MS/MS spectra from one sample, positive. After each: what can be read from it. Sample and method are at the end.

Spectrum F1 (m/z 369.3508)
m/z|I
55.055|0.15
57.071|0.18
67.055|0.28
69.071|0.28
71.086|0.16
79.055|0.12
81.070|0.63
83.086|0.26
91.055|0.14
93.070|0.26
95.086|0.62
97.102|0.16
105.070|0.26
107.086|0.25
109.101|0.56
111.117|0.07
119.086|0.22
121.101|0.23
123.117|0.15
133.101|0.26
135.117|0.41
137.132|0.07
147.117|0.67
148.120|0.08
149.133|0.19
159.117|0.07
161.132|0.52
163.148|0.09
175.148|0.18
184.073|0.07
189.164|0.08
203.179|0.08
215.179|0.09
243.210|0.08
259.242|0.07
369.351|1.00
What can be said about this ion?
Ion formula C27H45+; adduct and structure open. Elutes at 272 s.
Peaks: 369.351: precursor; 259.242: C19H31+; 215.179: C16H23+; 203.179: C15H23+; 189.164: C14H21+; 175.148: C13H19+; 163.148: C12H19+; 161.132: C12H17+; 159.117: C12H15+; 149.133: C11H17+; 147.117: C11H15+; 137.132: C10H17+; 135.117: C10H15+; 133.101: C10H13+; 123.117: C9H15+; 121.101: C9H13+; 119.086: C9H11+; 111.117: C8H15+; 109.101: C8H13+; 107.086: C8H11+; 105.070: C8H9+; 97.102: C7H13+; 95.086: C7H11+; 93.070: C7H9+; 91.055: C7H7+; 83.086: C6H11+; 81.070: C6H9+; 79.055: C6H7+; 71.086: C5H11+; 69.071: C5H9+; 67.055: C5H7+; 57.071: C4H9+; 55.055: C4H7+

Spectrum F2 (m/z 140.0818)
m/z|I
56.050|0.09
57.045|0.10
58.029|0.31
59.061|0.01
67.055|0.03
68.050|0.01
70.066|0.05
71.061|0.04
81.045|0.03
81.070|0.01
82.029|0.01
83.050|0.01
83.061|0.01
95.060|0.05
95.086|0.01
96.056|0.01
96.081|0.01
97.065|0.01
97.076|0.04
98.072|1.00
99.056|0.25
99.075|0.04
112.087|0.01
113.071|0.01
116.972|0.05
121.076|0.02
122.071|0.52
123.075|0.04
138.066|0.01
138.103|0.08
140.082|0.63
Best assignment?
Likely formula C6H9N3O ([M+H]+, ion C6H10N3O+). Elutes at 270 s.
Peaks: 140.082: precursor; 122.071: C6H8N3+ loss of H2O; 99.056: C4H7N2O+ loss of C2H3N; 98.072: C4H8N3+ loss of C2H2O; 95.060: C5H7N2+ loss of CH3NO; 70.066: C4H8N+ loss of C2H2N2O; 58.029: C2H4NO+ loss of C4H6N2; 57.045: C2H5N2+ loss of C4H5NO; 56.050: C3H6N+ loss of C3H4N2O

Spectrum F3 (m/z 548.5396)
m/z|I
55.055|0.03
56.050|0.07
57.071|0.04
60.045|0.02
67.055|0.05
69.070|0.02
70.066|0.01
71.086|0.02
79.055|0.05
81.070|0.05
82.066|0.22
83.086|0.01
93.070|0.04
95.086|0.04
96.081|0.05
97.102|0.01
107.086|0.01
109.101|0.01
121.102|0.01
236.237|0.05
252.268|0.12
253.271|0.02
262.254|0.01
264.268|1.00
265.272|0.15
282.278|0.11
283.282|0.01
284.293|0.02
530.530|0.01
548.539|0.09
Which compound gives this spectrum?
[M+H-H2O]+ of Cer 18:1;O2/18:0, C36H71NO3 (rule-based lipid annotation). Elutes at 269 s.
Peaks: 548.539: precursor; 264.268: C18H34N+; 252.268: C17H34N+; 236.237: C16H30N+; 96.081: C6H10N+; 95.086: C7H11+; 82.066: C5H8N+; 81.070: C6H9+; 79.055: C6H7+; 67.055: C5H7+; 56.050: C3H6N+

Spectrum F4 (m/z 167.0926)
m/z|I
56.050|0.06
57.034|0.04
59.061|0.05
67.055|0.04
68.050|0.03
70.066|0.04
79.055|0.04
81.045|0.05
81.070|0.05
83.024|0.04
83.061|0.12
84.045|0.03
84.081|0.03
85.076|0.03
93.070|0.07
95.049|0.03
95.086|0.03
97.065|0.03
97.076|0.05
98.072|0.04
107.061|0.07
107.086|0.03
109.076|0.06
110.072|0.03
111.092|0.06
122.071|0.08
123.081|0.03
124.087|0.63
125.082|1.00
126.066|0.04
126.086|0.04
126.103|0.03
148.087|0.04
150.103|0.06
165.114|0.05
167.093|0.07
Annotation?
Likely formula C7H10N4O ([M+H]+, ion C7H11N4O+). Class: Organonitrogen compounds. Elutes at 273 s.
Chance of each structure for C7H10N4O [M+H]+: CC(=O)Nc1nc(C)nc(C)n1 (in silico) 0.06; CC(=O)Nc1nnc(C)c(C)n1 (in silico) 0.05; N-[6-(methylamino)pyrimidin-4-yl]acetamide, CNc1cc(NC(C)=O)ncn1 0.04; other 0.85
Peaks: 167.093: precursor; 125.082: C5H9N4+ loss of C2H2O; 124.087: C6H10N3+ loss of HNCO; 122.071: C6H8N3+ loss of CH3NO; 111.092: C6H11N2+ loss of CN2O; 109.076: C6H9N2+ loss of CH2N2O; 107.061: C6H7N2+ loss of CH4N2O; 98.072: C4H8N3+ loss of C3H3NO; 97.076: C5H9N2+ loss of C2H2N2O; 83.061: C4H7N2+ loss of C3H4N2O; 81.045: C4H5N2+ loss of C3H6N2O; 70.066: C4H8N+ loss of C3H3N3O; 59.061: C2H7N2+; 56.050: C3H6N+

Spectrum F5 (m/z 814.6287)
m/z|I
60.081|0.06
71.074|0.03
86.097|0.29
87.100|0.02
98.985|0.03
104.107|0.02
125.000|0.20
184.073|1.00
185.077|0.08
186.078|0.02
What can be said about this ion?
Level 3: PC 38:2 | C46H88NO8P | [M+H]+. Sum composition; the individual chains are not resolved. Elutes at 269 s.
Peaks: 184.073: C5H15NO4P+; 125.000: C2H6O4P+; 86.097: C5H12N+; 60.081: C3H10N+

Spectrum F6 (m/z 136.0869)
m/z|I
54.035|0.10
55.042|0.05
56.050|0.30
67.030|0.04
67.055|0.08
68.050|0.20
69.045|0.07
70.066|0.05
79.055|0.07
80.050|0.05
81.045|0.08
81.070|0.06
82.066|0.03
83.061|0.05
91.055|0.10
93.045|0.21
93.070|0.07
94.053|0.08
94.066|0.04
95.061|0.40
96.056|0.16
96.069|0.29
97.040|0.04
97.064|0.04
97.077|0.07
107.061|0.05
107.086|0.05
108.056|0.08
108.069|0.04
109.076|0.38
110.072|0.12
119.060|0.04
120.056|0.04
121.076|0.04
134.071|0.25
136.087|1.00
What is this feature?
Ion formula C7H10N3+; adduct and structure open. Elutes at 269 s.
Peaks: 136.087: precursor; 120.056: C6H6N3+ loss of CH4; 119.060: C7H7N2+ loss of NH3; 110.072: C5H8N3+ loss of C2H2; 109.076: C6H9N2+ loss of HCN; 108.069: C6H8N2+•; 108.056: C5H6N3+ loss of C2H4; 107.061: C6H7N2+ loss of CH3N; 97.077: C5H9N2+ loss of C2HN; 96.056: C4H6N3+ loss of C3H4; 95.061: C5H7N2+ loss of C2H3N; 94.066: C6H8N+ loss of CH2N2; 94.053: C5H6N2+•; 93.045: C5H5N2+ loss of C2H5N; 83.061: C4H7N2+ loss of C3H3N; 82.066: C5H8N+ loss of C2H2N2; 81.070: C6H9+ loss of CHN3; 81.045: C4H5N2+ loss of C3H5N; 80.050: C5H6N+ loss of C2H4N2; 79.055: C6H7+ loss of CH3N3; 70.066: C4H8N+ loss of C3H2N2; 69.045: C3H5N2+ loss of C4H5N; 68.050: C4H6N+ loss of C3H4N2; 67.055: C5H7+ loss of C2H3N3; 67.030: C3H3N2+ loss of C4H7N; 56.050: C3H6N+ loss of C4H4N2; 54.035: C3H4N+ loss of C4H6N2

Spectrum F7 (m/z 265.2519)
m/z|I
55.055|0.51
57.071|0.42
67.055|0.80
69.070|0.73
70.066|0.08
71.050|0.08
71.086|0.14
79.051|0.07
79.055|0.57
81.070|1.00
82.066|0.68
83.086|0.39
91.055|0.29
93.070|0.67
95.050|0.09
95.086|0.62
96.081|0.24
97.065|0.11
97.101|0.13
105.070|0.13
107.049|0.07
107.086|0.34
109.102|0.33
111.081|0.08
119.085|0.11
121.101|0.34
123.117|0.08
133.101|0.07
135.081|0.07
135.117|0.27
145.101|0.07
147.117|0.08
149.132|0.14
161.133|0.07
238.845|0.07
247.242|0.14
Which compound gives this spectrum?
Ion formula C18H33O+; adduct and structure open. Elutes at 276 s.
Peaks: 247.242: C18H31+ loss of H2O; 149.132: C11H17+; 135.117: C10H15+; 133.101: C10H13+; 123.117: C9H15+; 121.101: C9H13+; 119.085: C9H11+; 111.081: C7H11O+; 109.102: C8H13+; 107.086: C8H11+; 105.070: C8H9+; 97.101: C7H13+; 97.065: C6H9O+; 95.086: C7H11+; 95.050: C6H7O+; 93.070: C7H9+; 91.055: C7H7+; 83.086: C6H11+; 81.070: C6H9+; 79.055: C6H7+; 71.086: C5H11+; 71.050: C4H7O+; 69.070: C5H9+; 67.055: C5H7+; 57.071: C4H9+; 55.055: C4H7+

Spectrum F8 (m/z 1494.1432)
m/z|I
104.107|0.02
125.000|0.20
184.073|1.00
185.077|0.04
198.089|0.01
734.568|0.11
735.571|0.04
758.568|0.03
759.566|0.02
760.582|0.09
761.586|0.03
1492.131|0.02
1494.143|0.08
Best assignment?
No confident match or formula. Elutes at 273 s.

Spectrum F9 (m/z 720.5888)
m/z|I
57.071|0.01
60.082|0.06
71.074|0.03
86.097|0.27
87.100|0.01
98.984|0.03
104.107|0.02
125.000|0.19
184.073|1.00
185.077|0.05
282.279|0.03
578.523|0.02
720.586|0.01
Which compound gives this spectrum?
Level 3: PC O-32:0 | C40H82NO7P | [M+H]+. Sum composition; the individual chains are not resolved. Elutes at 272 s.
Peaks: 720.586: precursor; 184.073: C5H15NO4P+; 125.000: C2H6O4P+; 86.097: C5H12N+; 60.082: C3H10N+

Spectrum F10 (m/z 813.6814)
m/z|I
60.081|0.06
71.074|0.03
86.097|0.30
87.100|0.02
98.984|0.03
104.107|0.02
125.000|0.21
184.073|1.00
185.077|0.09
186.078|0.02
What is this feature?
Level 3: SM 42:2;O2 | C47H93N2O6P | [M+H]+. Elutes at 275 s.
Peaks: 184.073: C5H15NO4P+; 125.000: C2H6O4P+; 86.097: C5H12N+; 60.081: C3H10N+

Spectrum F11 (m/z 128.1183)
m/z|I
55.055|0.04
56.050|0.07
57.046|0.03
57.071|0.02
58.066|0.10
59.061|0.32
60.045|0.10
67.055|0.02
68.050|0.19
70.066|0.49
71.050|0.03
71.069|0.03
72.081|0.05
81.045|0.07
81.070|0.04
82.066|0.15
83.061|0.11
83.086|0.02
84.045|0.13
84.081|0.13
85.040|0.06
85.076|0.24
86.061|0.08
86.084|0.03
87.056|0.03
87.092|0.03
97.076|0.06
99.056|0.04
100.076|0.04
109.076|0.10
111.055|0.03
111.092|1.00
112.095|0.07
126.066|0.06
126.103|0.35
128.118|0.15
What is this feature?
Ion formula C6H14N3+; adduct and structure open. Elutes at 274 s.
Peaks: 128.118: precursor; 111.092: C6H11N2+ loss of NH3; 97.076: C5H9N2+ loss of CH5N; 85.076: C4H9N2+ loss of C2H5N; 84.081: C5H10N+ loss of CH4N2; 83.061: C4H7N2+ loss of C2H7N; 82.066: C5H8N+ loss of CH6N2; 72.081: C4H10N+ loss of C2H4N2; 70.066: C4H8N+ loss of C2H6N2; 68.050: C4H6N+ loss of C2H8N2; 59.061: C2H7N2+ loss of C4H7N; 58.066: C3H8N+ loss of C3H6N2; 56.050: C3H6N+ loss of C3H8N2

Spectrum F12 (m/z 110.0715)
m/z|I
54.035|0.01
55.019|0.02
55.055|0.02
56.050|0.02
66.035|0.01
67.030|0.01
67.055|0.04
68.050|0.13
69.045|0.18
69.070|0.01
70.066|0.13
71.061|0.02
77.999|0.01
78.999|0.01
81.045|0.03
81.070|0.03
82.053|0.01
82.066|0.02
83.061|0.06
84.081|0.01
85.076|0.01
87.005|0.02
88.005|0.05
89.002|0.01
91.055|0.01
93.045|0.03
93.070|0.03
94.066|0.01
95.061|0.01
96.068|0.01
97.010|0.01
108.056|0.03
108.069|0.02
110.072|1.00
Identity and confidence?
Ion formula C5H8N3+; adduct and structure open. Elutes at 270 s.
Peaks: 110.072: precursor; 93.045: C5H5N2+ loss of NH3; 83.061: C4H7N2+ loss of HCN; 81.045: C4H5N2+ loss of CH3N; 71.061: C3H7N2+ loss of C2HN; 70.066: C4H8N+ loss of CN2; 69.045: C3H5N2+ loss of C2H3N; 68.050: C4H6N+ loss of CH2N2; 67.030: C3H3N2+ loss of C2H5N; 56.050: C3H6N+ loss of C2H2N2; 55.055: C4H7+ loss of CHN3; 54.035: C3H4N+ loss of C2H4N2

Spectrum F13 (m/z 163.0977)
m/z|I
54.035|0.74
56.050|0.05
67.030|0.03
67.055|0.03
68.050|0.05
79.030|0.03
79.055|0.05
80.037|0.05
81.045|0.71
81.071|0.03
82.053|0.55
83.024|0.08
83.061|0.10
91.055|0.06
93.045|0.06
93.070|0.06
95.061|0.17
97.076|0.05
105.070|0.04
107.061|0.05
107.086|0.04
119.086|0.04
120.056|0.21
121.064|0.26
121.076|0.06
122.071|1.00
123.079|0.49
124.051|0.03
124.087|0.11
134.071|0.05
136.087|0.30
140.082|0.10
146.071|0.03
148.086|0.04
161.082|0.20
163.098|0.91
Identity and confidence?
Ion formula C8H11N4+; adduct and structure open. Elutes at 274 s.
Peaks: 163.098: precursor; 136.087: C7H10N3+ loss of HCN; 134.071: C7H8N3+ loss of CH3N; 124.087: C6H10N3+ loss of C2HN; 123.079: C6H9N3+•; 122.071: C6H8N3+ loss of C2H3N; 121.076: C7H9N2+ loss of CH2N2; 121.064: C6H7N3+•; 120.056: C6H6N3+ loss of C2H5N; 107.061: C6H7N2+ loss of C2H4N2; 97.076: C5H9N2+ loss of C3H2N2; 95.061: C5H7N2+ loss of C3H4N2; 93.045: C5H5N2+ loss of C3H6N2; 83.061: C4H7N2+ loss of C4H4N2; 81.045: C4H5N2+ loss of C4H6N2; 79.055: C6H7+ loss of C2H4N4; 68.050: C4H6N+ loss of C4H5N3; 56.050: C3H6N+; 54.035: C3H4N+

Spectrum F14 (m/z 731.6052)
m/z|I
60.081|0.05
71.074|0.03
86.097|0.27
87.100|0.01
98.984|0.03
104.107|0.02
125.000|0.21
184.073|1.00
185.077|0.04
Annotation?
Fragments are those of a sphingomyelin. Mass fits SM 36:1;O2, C41H83N2O6P, as [M+H]+. Elutes at 275 s.
Peaks: 184.073: C5H15NO4P+; 125.000: C2H6O4P+; 86.097: C5H12N+; 60.081: C3H10N+

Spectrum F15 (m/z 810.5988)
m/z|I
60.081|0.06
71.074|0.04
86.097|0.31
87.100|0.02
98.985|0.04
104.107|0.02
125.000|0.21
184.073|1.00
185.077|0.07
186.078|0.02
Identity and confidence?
phosphatidylcholine; PC 38:4; C46H84NO8P; [M+H]+. Elutes at 273 s.
Peaks: 184.073: C5H15NO4P+; 125.000: C2H6O4P+; 86.097: C5H12N+; 60.081: C3H10N+

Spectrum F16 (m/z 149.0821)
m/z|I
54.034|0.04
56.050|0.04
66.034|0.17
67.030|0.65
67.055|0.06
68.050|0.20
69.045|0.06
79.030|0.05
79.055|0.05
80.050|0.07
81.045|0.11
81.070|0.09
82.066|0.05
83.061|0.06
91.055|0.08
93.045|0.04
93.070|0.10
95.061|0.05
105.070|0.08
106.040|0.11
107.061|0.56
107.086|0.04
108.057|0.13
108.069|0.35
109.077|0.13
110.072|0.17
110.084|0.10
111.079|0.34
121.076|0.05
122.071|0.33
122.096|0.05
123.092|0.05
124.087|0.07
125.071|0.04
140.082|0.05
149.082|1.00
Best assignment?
Ion formula C7H9N4+; adduct and structure open. Elutes at 271 s.
Peaks: 149.082: precursor; 122.071: C6H8N3+ loss of HCN; 110.072: C5H8N3+ loss of C2HN; 109.077: C6H9N2+ loss of CN2; 108.069: C6H8N2+•; 108.057: C5H6N3+ loss of C2H3N; 107.061: C6H7N2+ loss of CH2N2; 106.040: C5H4N3+ loss of C2H5N; 95.061: C5H7N2+ loss of C2H2N2; 93.045: C5H5N2+ loss of C2H4N2; 83.061: C4H7N2+ loss of C3H2N2; 82.066: C5H8N+ loss of C2HN3; 81.045: C4H5N2+ loss of C3H4N2; 80.050: C5H6N+ loss of C2H3N3; 79.030: C4H3N2+ loss of C3H6N2; 69.045: C3H5N2+ loss of C4H4N2; 68.050: C4H6N+ loss of C3H3N3; 67.055: C5H7+ loss of C2H2N4; 67.030: C3H3N2+ loss of C4H6N2; 66.034: C4H4N+ loss of C3H5N3; 56.050: C3H6N+ loss of C4H3N3; 54.034: C3H4N+ loss of C4H5N3

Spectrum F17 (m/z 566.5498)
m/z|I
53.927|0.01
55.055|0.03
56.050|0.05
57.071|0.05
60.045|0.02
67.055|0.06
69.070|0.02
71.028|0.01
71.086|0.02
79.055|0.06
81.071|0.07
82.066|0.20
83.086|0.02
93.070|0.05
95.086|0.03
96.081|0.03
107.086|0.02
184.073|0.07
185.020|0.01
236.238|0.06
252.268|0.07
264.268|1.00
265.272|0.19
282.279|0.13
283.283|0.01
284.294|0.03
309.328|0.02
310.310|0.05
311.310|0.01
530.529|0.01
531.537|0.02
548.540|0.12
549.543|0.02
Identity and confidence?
Level 3: Cer 18:1;O2/18:0 | C36H71NO3 | [M+H]+. Elutes at 273 s.
Peaks: 548.540: C36H70NO2+ loss of H2O; 310.310: C20H40NO+; 282.279: C18H36NO+; 264.268: C18H34N+; 236.238: C16H30N+; 93.070: C7H9+; 82.066: C5H8N+; 81.071: C6H9+; 79.055: C6H7+; 67.055: C5H7+; 57.071: C4H9+; 56.050: C3H6N+

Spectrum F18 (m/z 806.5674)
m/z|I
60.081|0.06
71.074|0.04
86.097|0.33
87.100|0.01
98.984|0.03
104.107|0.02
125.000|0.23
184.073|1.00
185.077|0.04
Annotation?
PC 38:6, C46H80NO8P, [M+H]+; phosphatidylcholine by its class-specific fragments. Elutes at 275 s.
Peaks: 184.073: C5H15NO4P+; 125.000: C2H6O4P+; 86.097: C5H12N+; 60.081: C3H10N+

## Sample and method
Source: Mus musculus
Mass spectrometer: Q Exactive
Material: heart slices
Method: C8 column, positive mode, Q Exactive
Dataset: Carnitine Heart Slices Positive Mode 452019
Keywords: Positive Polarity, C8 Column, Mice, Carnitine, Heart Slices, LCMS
